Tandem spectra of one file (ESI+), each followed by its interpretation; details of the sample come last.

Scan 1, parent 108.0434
80.0481 16 C5H6N+
78.0310 13
75.0053 20
68.0167 15
65.0377 31 C5H5+
64.0147 8
62.0135 16
61.0061 10
55.9334 38
54.9983 6
54.0315 11
53.9967 67 C2NO+
53.0377 60 C4H5+
53.0008 7 C3HO+
52.0171 12
51.9372 8
51.0227 39 C4H3+
50.0137 100
Likely formula C6H5NO ([M+H]+, ion C6H6NO+). Retention 0.4 min.
Possible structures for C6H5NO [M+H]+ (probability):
5-methylidenepyridin-2-one, C=C1C=CC(=O)N=C1 (0.05)
C=CC=CC(=O)C#N (in silico) (0.03)
3-methylidenepyridin-2-one, C=C1C=CC=NC1=O (0.03)
something else (0.89)

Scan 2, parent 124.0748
82.9361 17
80.0483 49 C5H6N+
79.0529 17 C6H7+
78.0418 13
67.9308 18
66.0423 14
63.0259 6
62.0154 9
57.9344 11
57.0189 16
55.9328 40
55.0165 9 C3H3O+
53.9974 33 C2NO+
53.0378 100 C4H5+
53.0186 16
52.0181 43 C3H2N+
51.0220 35 C4H3+
50.0154 65
Likely formula C7H9NO ([M+H]+, ion C7H10NO+). Retention 0.5 min.

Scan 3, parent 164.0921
121.0511 16 C5H5N4+
93.0307 29
92.0205 13
81.9580 9
80.0337 8
79.0279 37 C4H3N2+
70.0386 35
68.9749 11
68.0254 28
67.0263 73
66.0205 71
65.0112 33
63.0218 23
56.9627 30
55.0278 26 C2H3N2+
53.0124 21 C2HN2+
52.0174 100 C3H2N+
51.0212 24 C4H3+
Likely formula C7H9N5 ([M+H]+, ion C7H10N5+). Retention 0.6 min.
Possible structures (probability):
6-dimethylaminopurine, CN(C)c1ncnc2nc[nH]c12 as [M+H]+ (0.43)
3,9-dimethyladenine, Cn1cnc2c(N)nc[n+](C)c21 as [M]+ (0.05)
something else (0.52)

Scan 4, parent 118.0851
75.0053 8
74.9402 3
65.0405 4
63.0199 14
61.0055 8
58.0635 30 C3H8N+
56.0481 12 C3H6N+
55.9327 19
52.0171 100 C3H2N+
51.0215 13 C4H3+
50.0129 40
Ion formula C5H12NO2+; adduct and structure open. Retention 0.9 min.

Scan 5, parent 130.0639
89.0394 4
77.0369 7 C6H5+ phenyl
75.0232 7
75.0102 4
74.0140 9
63.0214 16 C5H3+
62.0105 5
61.0095 6
54.0327 3
52.0253 12
52.0168 3
51.0216 100 C4H3+
50.0140 36
C9H7N, seen as [M+H]+. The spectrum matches Quinoline, c1ccc2ncccc2c1 (MSI level 2). Retention 1.0 min.

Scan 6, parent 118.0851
91.0515 7
74.0110 12
72.9385 4
63.0195 30
62.0120 14
61.0059 38
59.0653 20
58.0664 100 C3H8N+
56.0486 40 C3H6N+
55.9334 17
53.9371 22
51.0220 69 C4H3+
50.0139 71
Ion formula C5H12NO2+; adduct and structure open. Retention 1.0 min.

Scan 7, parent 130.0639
77.0338 4
75.0223 3
74.0112 4
73.0032 9
63.0219 12 C5H3+
52.0246 8
52.0144 4
51.0223 100 C4H3+
50.0140 29
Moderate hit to Quinoline, c12ccccc1nccc2; C9H7N as [M+H]+. The formula is firmer than the structure. Retention 1.1 min.

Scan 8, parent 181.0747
126.0441 8
114.0481 8
113.0301 8
100.0260 9
100.0131 8
99.0128 9
88.0166 5
78.0444 6
77.0376 52 C6H5+
75.0211 58
74.0148 23
68.9765 5
64.0240 7
63.0217 12 C5H3+
62.0170 6
52.0265 16
51.0223 100 C4H3+
50.0158 12
Ion formula C12H9N2+; adduct and structure open. Retention 1.1 min.

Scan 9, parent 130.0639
90.8998 4
87.9025 3
77.0363 4
76.0272 8
75.0229 3
74.0149 20
68.0506 4
63.0224 7 C5H3+
62.0144 5
61.0050 3
53.0271 3
52.0257 3
51.0224 100 C4H3+
50.0144 49
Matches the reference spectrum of Quinoline. Formula C9H7N, ion [M+H]+, structure c1ccc2ncccc2c1. Retention 1.2 min.

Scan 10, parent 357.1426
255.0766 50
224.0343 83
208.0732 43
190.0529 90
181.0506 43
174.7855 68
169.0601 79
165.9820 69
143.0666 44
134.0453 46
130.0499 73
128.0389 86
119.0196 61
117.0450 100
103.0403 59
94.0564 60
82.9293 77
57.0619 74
Unassigned. Retention 1.3 min.

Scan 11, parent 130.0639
77.0353 7
76.0294 6
74.0141 12
64.9773 9
63.0198 4
62.0126 9
52.0271 4
51.0219 100 C4H3+
50.0144 57
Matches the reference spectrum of Quinoline. Formula C9H7N, ion [M+H]+, structure c1cnc2ccccc2c1. Retention 1.3 min.

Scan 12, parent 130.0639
89.0367 4
77.0377 8 C6H5+ phenyl
75.0178 6
74.0134 23
67.0391 16
63.0216 2 C5H3+
62.0129 21
52.0274 5
51.0225 100 C4H3+
50.0140 80
Quinoline, C9H7N, [M+H]+, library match (level 2). SMILES c1ccc2ncccc2c1. Retention 1.3 min.

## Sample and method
Sample origin: Antarctic bacteria
MS platform: Agilent QTOF
Preparation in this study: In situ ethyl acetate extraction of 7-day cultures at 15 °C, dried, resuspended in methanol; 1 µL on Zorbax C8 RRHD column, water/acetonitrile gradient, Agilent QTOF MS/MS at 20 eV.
Treatment: sodium nitroprusside (SNP)
Medium: M2
Data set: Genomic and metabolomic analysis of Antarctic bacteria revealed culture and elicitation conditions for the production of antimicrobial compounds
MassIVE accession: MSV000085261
